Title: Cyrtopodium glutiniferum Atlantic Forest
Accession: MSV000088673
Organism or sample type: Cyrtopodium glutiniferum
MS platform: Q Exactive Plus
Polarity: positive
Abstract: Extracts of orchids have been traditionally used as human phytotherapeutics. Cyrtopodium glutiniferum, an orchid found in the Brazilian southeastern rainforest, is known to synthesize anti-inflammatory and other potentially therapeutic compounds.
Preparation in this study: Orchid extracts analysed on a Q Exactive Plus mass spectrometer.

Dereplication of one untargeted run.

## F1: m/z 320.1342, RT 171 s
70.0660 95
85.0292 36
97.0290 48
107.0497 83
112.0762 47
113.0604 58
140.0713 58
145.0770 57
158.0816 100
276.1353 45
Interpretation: Unassigned.

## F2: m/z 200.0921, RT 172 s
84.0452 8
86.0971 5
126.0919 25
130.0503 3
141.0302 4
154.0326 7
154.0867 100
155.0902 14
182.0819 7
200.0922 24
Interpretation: Ion formula C9H14NO4+; adduct and structure open. Likely class: Carboxylic acids and derivatives. Confidence 1.00.
Peaks: 84.0452 = C4H6NO+ | 86.0971 = C5H12N+ | 126.0919 = C7H12NO+ loss of C2H2O3 | 154.0867 = C8H12NO2+ loss of CH2O2 | 182.0819 = C9H12NO3+ loss of H2O | 200.0922 = C9H14NO4+ precursor

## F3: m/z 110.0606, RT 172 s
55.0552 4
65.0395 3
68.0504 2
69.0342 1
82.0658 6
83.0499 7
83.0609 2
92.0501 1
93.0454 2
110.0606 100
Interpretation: Ion formula C6H8NO+; adduct and structure open. Confidence 0.95.
Peaks: 55.0552 = C4H7+ loss of C2HNO | 65.0395 = C5H5+ loss of CH3NO | 68.0504 = C4H6N+ loss of C2H2O | 69.0342 = C4H5O+ loss of C2H3N | 82.0658 = C5H8N+ loss of CO | 83.0499 = C5H7O+ loss of HCN | 92.0501 = C6H6N+ loss of H2O | 110.0606 = C6H8NO+ precursor

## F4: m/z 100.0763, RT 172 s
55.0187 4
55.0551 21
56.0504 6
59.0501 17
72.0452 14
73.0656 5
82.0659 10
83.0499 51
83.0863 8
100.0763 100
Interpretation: Ion formula C5H10NO+; adduct and structure open. Confidence 0.99.
Peaks: 55.0187 = C3H3O+ loss of C2H7N | 55.0551 = C4H7+ loss of CH3NO | 56.0504 = C3H6N+ loss of C2H4O | 59.0501 = C3H7O+ loss of C2H3N | 72.0452 = C3H6NO+ loss of C2H4 | 73.0656 = C4H9O+ loss of HCN | 82.0659 = C5H8N+ loss of H2O | 83.0499 = C5H7O+ loss of NH3 | 100.0763 = C5H10NO+ precursor

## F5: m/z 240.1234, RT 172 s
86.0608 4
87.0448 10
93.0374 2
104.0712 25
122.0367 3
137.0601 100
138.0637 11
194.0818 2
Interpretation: Ion formula C12H18NO4+; adduct and structure open. Confidence 1.00.
Peaks: 87.0448 = C4H7O2+ | 104.0712 = C4H10NO2+ | 137.0601 = C8H9O2+

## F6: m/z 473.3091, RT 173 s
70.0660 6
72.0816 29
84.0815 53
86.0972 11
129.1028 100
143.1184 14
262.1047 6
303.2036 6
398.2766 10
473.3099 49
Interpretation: Likely formula C21H40N6O6 ([M+H]+, ion C21H41N6O6+). Likely class: Polypeptides. Confidence 1.00.
Peaks: 70.0660 = C4H8N+ | 72.0816 = C4H10N+ | 84.0815 = C5H10N+ | 86.0972 = C5H12N+ | 129.1028 = C6H13N2O+ | 143.1184 = C7H15N2O+ | 262.1047 = C9H16N3O6+ | 303.2036 = C13H27N4O4+ | 473.3099 = C21H41N6O6+ precursor

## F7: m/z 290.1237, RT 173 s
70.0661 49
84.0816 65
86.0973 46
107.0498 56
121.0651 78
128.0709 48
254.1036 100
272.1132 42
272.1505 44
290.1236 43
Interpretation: Ion formula C12H20NO7+; adduct and structure open. Confidence 0.99.
Peaks: 70.0661 = C4H8N+ | 84.0816 = C5H10N+ | 86.0973 = C5H12N+ | 107.0498 = C7H7O+ | 121.0651 = C8H9O+ | 128.0709 = C6H10NO2+ | 254.1036 = C12H16NO5+ loss of 2 H2O | 290.1236 = C12H20NO7+ precursor

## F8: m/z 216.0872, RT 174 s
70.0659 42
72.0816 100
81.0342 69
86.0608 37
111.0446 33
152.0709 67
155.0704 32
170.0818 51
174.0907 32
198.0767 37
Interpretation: Ion formula C9H14NO5+; adduct and structure open. Confidence 0.99.
Peaks: 70.0659 = C4H8N+ | 72.0816 = C4H10N+ | 81.0342 = C5H5O+ | 86.0608 = C4H8NO+ | 111.0446 = C6H7O2+ | 152.0709 = C8H10NO2+ loss of CH2O2 + H2O | 155.0704 = C8H11O3+ loss of CH3NO2 | 170.0818 = C8H12NO3+ loss of CH2O2 | 198.0767 = C9H12NO4+ loss of H2O

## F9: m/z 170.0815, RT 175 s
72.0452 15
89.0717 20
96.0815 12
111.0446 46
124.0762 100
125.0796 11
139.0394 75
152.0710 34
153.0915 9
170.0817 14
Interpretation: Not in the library, but it fragments like Penicillic acid (C=C(C)C(=O)C(=CC(=O)O)OC) offset by -0.9840 = +HN -O. Formula C8H11NO3, [M+H]+. The formula is firmer than the structure. Co-elutes with F8, which gives this ion as a fragment: possibly formed in the source.
Peaks: 72.0452 = C3H6NO+ loss of C5H6O2 | 96.0815 = C6H10N+ loss of C2H2O3 | 111.0446 = C6H7O2+ loss of C2H5NO | 124.0762 = C7H10NO+ loss of CH2O2 | 139.0394 = C7H7O3+ loss of CH5N | 152.0710 = C8H10NO2+ loss of H2O | 170.0817 = C8H12NO3+ precursor

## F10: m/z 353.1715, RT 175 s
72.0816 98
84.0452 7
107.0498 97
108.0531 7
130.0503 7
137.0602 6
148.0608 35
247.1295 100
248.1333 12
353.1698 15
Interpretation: Likely formula C17H24N2O6 ([M+H]+, ion C17H25N2O6+). Confidence 0.93.
Peaks: 72.0816 = C4H10N+ | 84.0452 = C4H6NO+ | 107.0498 = C7H7O+ | 130.0503 = C5H8NO3+ | 137.0602 = C8H9O2+ | 148.0608 = C5H10NO4+ | 247.1295 = C10H19N2O5+ | 353.1698 = C17H25N2O6+ precursor

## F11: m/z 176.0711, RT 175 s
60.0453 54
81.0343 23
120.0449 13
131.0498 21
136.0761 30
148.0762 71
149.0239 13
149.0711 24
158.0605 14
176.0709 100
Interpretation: Ion formula C10H10NO2+; adduct and structure open. Confidence 0.96.
Peaks: 60.0453 = C2H6NO+ | 81.0343 = C5H5O+ loss of C5H5NO | 120.0449 = C7H6NO+ loss of C3H4O | 131.0498 = C9H7O+ loss of CH3NO | 148.0762 = C9H10NO+ loss of CO | 158.0605 = C10H8NO+ loss of H2O | 176.0709 = C10H10NO2+ precursor

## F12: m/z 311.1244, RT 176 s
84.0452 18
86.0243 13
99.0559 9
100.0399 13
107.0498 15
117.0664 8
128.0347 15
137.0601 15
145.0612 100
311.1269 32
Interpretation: Likely formula C14H18N2O6 ([M+H]+, ion C14H19N2O6+). Likely class: Carboxylic acids and derivatives. Confidence 0.96.
Peaks: 84.0452 = C4H6NO+ | 86.0243 = C3H4NO2+ | 99.0559 = C4H7N2O+ | 100.0399 = C4H6NO2+ | 107.0498 = C7H7O+ | 117.0664 = C4H9N2O2+ | 128.0347 = C5H6NO3+ | 137.0601 = C8H9O2+ | 145.0612 = C5H9N2O3+ | 311.1269 = C14H19N2O6+ precursor

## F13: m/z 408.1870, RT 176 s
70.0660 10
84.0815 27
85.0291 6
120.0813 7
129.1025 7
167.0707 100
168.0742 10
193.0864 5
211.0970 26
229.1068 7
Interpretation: Ion formula C17H30NO10+; adduct and structure open. Confidence 0.98.
Peaks: 85.0291 = C4H5O2+ | 167.0707 = C9H11O3+ | 193.0864 = C11H13O3+ | 211.0970 = C11H15O4+

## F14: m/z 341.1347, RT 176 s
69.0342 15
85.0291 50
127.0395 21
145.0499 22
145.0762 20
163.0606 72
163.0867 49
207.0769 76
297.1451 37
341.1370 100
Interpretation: Ion formula C15H21N2O7+; adduct and structure open. Confidence 0.98.
Peaks: 69.0342 = C4H5O+ | 85.0291 = C4H5O2+ | 127.0395 = C6H7O3+ | 145.0499 = C6H9O4+ | 145.0762 = C9H9N2+ | 163.0606 = C6H11O5+ | 163.0867 = C9H11N2O+ | 207.0769 = C10H11N2O3+ | 341.1370 = C15H21N2O7+ precursor

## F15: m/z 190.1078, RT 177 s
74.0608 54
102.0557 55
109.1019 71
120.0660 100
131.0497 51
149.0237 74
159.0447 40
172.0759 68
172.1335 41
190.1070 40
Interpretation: Ion formula C8H16NO4+; adduct and structure open. Confidence 0.98.
Peaks: 74.0608 = C3H8NO+ | 102.0557 = C4H8NO2+ loss of C4H8O2 | 120.0660 = C4H10NO3+ loss of C4H6O | 190.1070 = C8H16NO4+ precursor

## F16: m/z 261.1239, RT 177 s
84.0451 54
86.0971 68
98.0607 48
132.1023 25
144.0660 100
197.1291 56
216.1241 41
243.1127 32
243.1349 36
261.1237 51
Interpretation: Tentative composition C14H17N2O3+. Confidence 0.87.
Peaks: 84.0451 = C4H6NO+ | 86.0971 = C5H12N+ | 98.0607 = C5H8NO+ | 144.0660 = C6H10NO3+ | 261.1237 = C14H17N2O3+ precursor

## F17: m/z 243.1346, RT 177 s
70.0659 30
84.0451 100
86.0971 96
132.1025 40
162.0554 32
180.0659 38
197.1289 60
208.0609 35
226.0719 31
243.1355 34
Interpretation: Ion formula C11H19N2O4+; adduct and structure open. Confidence 0.99.
Peaks: 70.0659 = C4H8N+ | 84.0451 = C4H6NO+ | 86.0971 = C5H12N+ | 132.1025 = C6H14NO2+ | 162.0554 = C9H8NO2+ loss of C2H11NO2 | 180.0659 = C9H10NO3+ loss of C2H9NO | 197.1289 = C10H17N2O2+ loss of CH2O2 | 243.1355 = C11H19N2O4+ precursor

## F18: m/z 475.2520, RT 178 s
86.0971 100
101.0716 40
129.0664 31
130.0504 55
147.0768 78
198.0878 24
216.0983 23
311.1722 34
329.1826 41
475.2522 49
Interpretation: Likely formula C19H34N6O8 ([M+H]+, ion C19H35N6O8+). Confidence 0.99.
Peaks: 86.0971 = C5H12N+ | 101.0716 = C4H9N2O+ | 129.0664 = C5H9N2O2+ | 130.0504 = C5H8NO3+ | 147.0768 = C5H11N2O3+ | 198.0878 = C8H12N3O3+ | 216.0983 = C8H14N3O4+ | 475.2522 = C19H35N6O8+ precursor

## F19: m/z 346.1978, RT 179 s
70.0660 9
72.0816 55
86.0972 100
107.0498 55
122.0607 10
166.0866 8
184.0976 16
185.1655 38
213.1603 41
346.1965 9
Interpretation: Likely formula C15H27N3O6 ([M+H]+, ion C15H28N3O6+). Confidence 0.98.
Peaks: 70.0660 = C4H8N+ | 72.0816 = C4H10N+ | 86.0972 = C5H12N+ | 107.0498 = C7H7O+ | 122.0607 = C7H8NO+ | 166.0866 = C9H12NO2+ | 184.0976 = C9H14NO3+ | 185.1655 = C10H21N2O+ | 213.1603 = C11H21N2O2+ | 346.1965 = C15H28N3O6+ precursor

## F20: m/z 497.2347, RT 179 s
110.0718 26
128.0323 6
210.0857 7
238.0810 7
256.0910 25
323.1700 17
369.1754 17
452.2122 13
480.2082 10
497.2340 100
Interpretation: Likely formula C19H34N6O8 ([M+Na]+, ion C19H34N6NaO8+). Another ion of the same compound would help confirm this. Confidence 0.92.
Peaks: 110.0718 = C5H8N3+ | 128.0323 = C3H7NNaO3+ | 210.0857 = C7H13N3NaO3+ | 238.0810 = C8H13N3NaO4+ | 480.2082 = C19H31N5NaO8+ loss of NH3 | 497.2340 = C19H34N6NaO8+ precursor

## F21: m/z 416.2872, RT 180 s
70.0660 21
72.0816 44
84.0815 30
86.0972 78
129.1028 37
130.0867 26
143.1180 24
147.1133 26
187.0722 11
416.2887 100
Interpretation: Likely formula C19H37N5O5 ([M+H]+, ion C19H38N5O5+). Likely class: Polypeptides. Confidence 0.97.
Peaks: 70.0660 = C4H8N+ | 72.0816 = C4H10N+ | 84.0815 = C5H10N+ | 86.0972 = C5H12N+ | 129.1028 = C6H13N2O+ | 130.0867 = C6H12NO2+ | 143.1180 = C7H15N2O+ | 147.1133 = C6H15N2O2+ | 187.0722 = C7H11N2O4+ | 416.2887 = C19H38N5O5+ precursor

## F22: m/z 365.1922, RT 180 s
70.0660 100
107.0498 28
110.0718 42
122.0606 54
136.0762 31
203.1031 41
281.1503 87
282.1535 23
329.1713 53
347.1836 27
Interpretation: Likely formula C15H28N2O8 ([M+H]+, ion C15H29N2O8+). Likely class: Carboxylic acids and derivatives. Confidence 0.91.
Peaks: 70.0660 = C4H8N+ | 107.0498 = C7H7O+ | 122.0606 = C7H8NO+ | 136.0762 = C8H10NO+ | 203.1031 = C8H15N2O4+ | 281.1503 = C14H21N2O4+ loss of CH8O4 | 347.1836 = C15H27N2O7+ loss of H2O

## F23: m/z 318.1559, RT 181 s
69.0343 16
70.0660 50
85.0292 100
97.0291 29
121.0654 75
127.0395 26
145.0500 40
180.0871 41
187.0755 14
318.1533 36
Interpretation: Ion formula C14H24NO7+; adduct and structure open. Confidence 1.00.
Peaks: 69.0343 = C4H5O+ | 85.0292 = C4H5O2+ | 97.0291 = C5H5O2+ | 121.0654 = C8H9O+ | 127.0395 = C6H7O3+ | 145.0500 = C6H9O4+ | 180.0871 = C6H14NO5+ | 187.0755 = C12H11O2+ | 318.1533 = C14H24NO7+ precursor

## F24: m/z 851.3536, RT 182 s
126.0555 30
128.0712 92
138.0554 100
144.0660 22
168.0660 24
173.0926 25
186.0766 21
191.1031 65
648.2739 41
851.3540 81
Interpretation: Likely formula C34H54N6O19 ([M+H]+, ion C34H55N6O19+). Likely class: Carboxylic acids and derivatives. Confidence 0.94.
Peaks: 126.0555 = C6H8NO2+ | 128.0712 = C6H10NO2+ | 138.0554 = C7H8NO2+ | 144.0660 = C6H10NO3+ | 168.0660 = C8H10NO3+ | 173.0926 = C7H13N2O3+ | 186.0766 = C8H12NO4+ | 191.1031 = C7H15N2O4+ | 851.3540 = C34H55N6O19+ precursor
Structure candidates for C34H54N6O19 [M+H]+, most likely first: (NAG)(anNAM)-Aem, CC(=O)NC1C(OC2C3COC(O3)C(NC(C)=O)C2OC(C)C(=O)NC(C)C(=O)NC(CCC(=O)NC(CCCC(N)C(=O)O)C(=O)O)C(=O)O)OC(CO)C(O)C1O: 0.06 | CC(=O)NC1C(OC2C3COC(O3)C(NC(C)=O)C2OC(C)C(=O)NC(C)C(=O)NC(CCC(=O)O)C(=O)NC(CCCC(N)C(=O)O)C(=O)O)OC(CO)C(O)C1O: 0.05 | other: 0.89

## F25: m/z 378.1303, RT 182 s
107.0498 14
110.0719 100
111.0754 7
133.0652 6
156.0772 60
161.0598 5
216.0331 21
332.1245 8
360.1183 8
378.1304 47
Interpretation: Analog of C4:0 N-Acyl Histidine (CCCC(=O)NC(Cc1c[nH]cn1)C(=O)O); mass difference +152.0110, +C7H4O4. Ion C17H20N3O7+, neutral C17H19N3O7. The link is tentative.
Peaks: 110.0719 = C5H8N3+ | 156.0772 = C6H10N3O2+ | 378.1304 = C17H20N3O7+ precursor

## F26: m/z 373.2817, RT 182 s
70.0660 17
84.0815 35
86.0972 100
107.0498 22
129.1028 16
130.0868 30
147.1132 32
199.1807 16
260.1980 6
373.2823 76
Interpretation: C18H36N4O4, [M+H]+: isoleucylisoleucyllysine or an isomer (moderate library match). CCC(C)C(N)C(=O)NC(C(=O)NC(CCCCN)C(=O)O)C(C)CC. (Organic Polymers > Polypeptides).
Peaks: 70.0660 = C4H8N+ | 84.0815 = C5H10N+ | 86.0972 = C5H12N+ | 129.1028 = C6H13N2O+ | 130.0868 = C6H12NO2+ | 147.1132 = C6H15N2O2+ | 199.1807 = C11H23N2O+ | 260.1980 = C12H26N3O3+ | 373.2823 = C18H37N4O4+ precursor

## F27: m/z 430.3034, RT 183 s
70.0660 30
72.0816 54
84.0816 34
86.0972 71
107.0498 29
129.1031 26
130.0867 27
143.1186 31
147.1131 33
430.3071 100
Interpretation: Likely formula C20H39N5O5 ([M+H]+, ion C20H40N5O5+). Likely class: Polypeptides. Confidence 0.95.
Peaks: 70.0660 = C4H8N+ | 72.0816 = C4H10N+ | 84.0816 = C5H10N+ | 86.0972 = C5H12N+ | 107.0498 = C7H7O+ | 129.1031 = C6H13N2O+ | 130.0867 = C6H12NO2+ | 143.1186 = C7H15N2O+ | 147.1131 = C6H15N2O2+ | 430.3071 = C20H40N5O5+ precursor

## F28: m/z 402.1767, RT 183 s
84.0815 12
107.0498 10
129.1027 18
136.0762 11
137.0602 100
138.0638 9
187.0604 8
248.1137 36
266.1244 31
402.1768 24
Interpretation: Likely formula C18H27NO9 ([M+H]+, ion C18H28NO9+). Confidence 0.96.
Peaks: 84.0815 = C5H10N+ | 107.0498 = C7H7O+ | 136.0762 = C8H10NO+ | 137.0602 = C8H9O2+ | 187.0604 = C8H11O5+ | 248.1137 = C10H18NO6+ | 266.1244 = C10H20NO7+ | 402.1768 = C18H28NO9+ precursor

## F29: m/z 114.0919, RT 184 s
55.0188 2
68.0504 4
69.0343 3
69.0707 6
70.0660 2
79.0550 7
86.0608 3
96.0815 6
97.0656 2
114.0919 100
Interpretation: Ion formula C6H12NO+; adduct and structure open. Confidence 1.00.
Peaks: 55.0188 = C3H3O+ loss of C3H9N | 68.0504 = C4H6N+ loss of C2H6O | 69.0343 = C4H5O+ loss of C2H7N | 69.0707 = C5H9+ loss of CH3NO | 70.0660 = C4H8N+ loss of C2H4O | 79.0550 = C6H7+ loss of H2O + NH3 | 86.0608 = C4H8NO+ loss of C2H4 | 96.0815 = C6H10N+ loss of H2O | 97.0656 = C6H9O+ loss of NH3 | 114.0919 = C6H12NO+ precursor

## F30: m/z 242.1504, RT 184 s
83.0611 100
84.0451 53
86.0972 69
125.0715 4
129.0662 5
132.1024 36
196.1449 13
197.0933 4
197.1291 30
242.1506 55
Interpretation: Ion formula C11H20N3O3+; adduct and structure open. Likely class: Carboxylic acids and derivatives. Confidence 0.99.
Peaks: 83.0611 = C4H7N2+ | 84.0451 = C4H6NO+ | 86.0972 = C5H12N+ | 129.0662 = C5H9N2O2+ | 132.1024 = C6H14NO2+ | 196.1449 = C10H18N3O+ loss of CH2O2 | 197.1291 = C10H17N2O2+ loss of CH3NO | 242.1506 = C11H20N3O3+ precursor
Structure candidates, most likely first: Gln-Leu, CC(C)CC(NC(=O)C(N)CCC(N)=O)C(=O)O as [M+H-H2O]+: 0.08 | CC(C)CC1NC(=O)C(CCC(N)=O)NC1=O as [M+H]+: 0.06 | Gln-Ile, CCC(C)C(NC(=O)C(N)CCC(N)=O)C(=O)O as [M+H-H2O]+: 0.03 | other: 0.83

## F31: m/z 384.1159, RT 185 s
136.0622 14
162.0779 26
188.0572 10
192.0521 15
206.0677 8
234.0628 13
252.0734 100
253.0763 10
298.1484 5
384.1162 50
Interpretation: S-N6-succinyladenosine, C14H17N5O8, [M+H]+, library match (level 2). SMILES O=C(O)CC(Nc1ncnc2c1ncn2C1OC(CO)C(O)C1O)C(=O)O. (Nucleosides, nucleotides, and analogues / Purine nucleosides).
Peaks: 136.0622 = C5H6N5+ protonated adenine | 384.1162 = C14H18N5O8+ precursor

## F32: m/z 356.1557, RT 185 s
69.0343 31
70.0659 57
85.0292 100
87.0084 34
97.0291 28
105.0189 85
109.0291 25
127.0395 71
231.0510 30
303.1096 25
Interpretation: Ion formula C13H26NO10+; adduct and structure open. Confidence 1.00.
Peaks: 69.0343 = C4H5O+ | 85.0292 = C4H5O2+ | 87.0084 = C3H3O3+ | 97.0291 = C5H5O2+ | 105.0189 = C3H5O4+ | 109.0291 = C6H5O2+ | 127.0395 = C6H7O3+ | 303.1096 = C13H19O8+ loss of 2 H2O + NH3

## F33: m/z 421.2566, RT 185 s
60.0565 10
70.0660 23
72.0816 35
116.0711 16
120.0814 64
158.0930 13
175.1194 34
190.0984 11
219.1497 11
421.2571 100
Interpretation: Likely formula C20H32N6O4 ([M+H]+, ion C20H33N6O4+). Likely class: Polypeptides. Confidence 1.00.
Peaks: 70.0660 = C4H8N+ | 72.0816 = C4H10N+ | 116.0711 = C5H10NO2+ | 120.0814 = C8H10N+ | 158.0930 = C6H12N3O2+ | 175.1194 = C6H15N4O2+ | 190.0984 = C10H12N3O+ | 219.1497 = C13H19N2O+ | 421.2571 = C20H33N6O4+ precursor
Structure candidates for C20H32N6O4 [M+H]+, most likely first: Val-Phe-Arg, CC(C)C(N)C(=O)NC(Cc1ccccc1)C(=O)NC(CCCN=C(N)N)C(=O)O: 0.43 | phenylalanylvalylarginine, CC(C)C(NC(=O)C(N)Cc1ccccc1)C(=O)NC(CCCN=C(N)N)C(=O)O: 0.03 | other: 0.54

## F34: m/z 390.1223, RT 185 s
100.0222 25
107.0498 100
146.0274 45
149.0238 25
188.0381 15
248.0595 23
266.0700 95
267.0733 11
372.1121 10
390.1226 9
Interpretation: Ion formula C16H24NO8S+; adduct and structure open. Confidence 0.96.
Peaks: 100.0222 = C4H6NS+ | 107.0498 = C7H7O+ | 146.0274 = C5H8NO2S+ | 149.0238 = C8H5O3+ | 188.0381 = C7H10NO3S+ | 248.0595 = C9H14NO5S+ | 266.0700 = C9H16NO6S+ | 372.1121 = C16H22NO7S+ loss of H2O | 390.1226 = C16H24NO8S+ precursor

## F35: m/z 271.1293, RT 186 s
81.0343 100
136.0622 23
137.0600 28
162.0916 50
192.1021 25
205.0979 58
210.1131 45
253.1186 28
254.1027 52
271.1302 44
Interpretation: Ion formula C12H19N2O5+; adduct and structure open. Confidence 0.99.
Peaks: 81.0343 = C5H5O+ | 136.0622 = C4H10NO4+ | 137.0600 = C8H9O2+ | 162.0916 = C10H12NO+ | 192.1021 = C11H14NO2+ loss of CH5NO3 | 205.0979 = C11H13N2O2+ loss of CH6O3 | 210.1131 = C11H16NO3+ loss of CH3NO2 | 254.1027 = C12H16NO5+ loss of NH3 | 271.1302 = C12H19N2O5+ precursor

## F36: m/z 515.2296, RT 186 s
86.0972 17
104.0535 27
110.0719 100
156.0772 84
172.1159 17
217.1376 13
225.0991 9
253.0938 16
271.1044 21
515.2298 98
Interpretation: Likely formula C21H34N6O7S ([M+H]+, ion C21H35N6O7S+). Likely class: Polypeptides. Confidence 1.00.
Peaks: 86.0972 = C5H12N+ | 104.0535 = C4H10NS+ | 110.0719 = C5H8N3+ | 156.0772 = C6H10N3O2+ | 172.1159 = C9H18NS+ | 217.1376 = C10H21N2OS+ | 253.0938 = C10H13N4O4+ | 271.1044 = C10H15N4O5+ | 515.2298 = C21H35N6O7S+ precursor

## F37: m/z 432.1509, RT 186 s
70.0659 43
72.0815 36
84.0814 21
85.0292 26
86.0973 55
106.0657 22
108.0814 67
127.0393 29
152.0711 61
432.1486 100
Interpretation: Not annotated.

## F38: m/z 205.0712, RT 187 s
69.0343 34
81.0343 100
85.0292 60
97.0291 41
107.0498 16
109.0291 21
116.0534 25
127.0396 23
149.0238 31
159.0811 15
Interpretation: Ion formula C8H13O6+; adduct and structure open. Confidence 0.99.
Peaks: 69.0343 = C4H5O+ | 81.0343 = C5H5O+ | 85.0292 = C4H5O2+ | 97.0291 = C5H5O2+ | 107.0498 = C7H7O+ loss of CH6O5 | 109.0291 = C6H5O2+ loss of C2H8O4 | 127.0396 = C6H7O3+ loss of C2H6O3
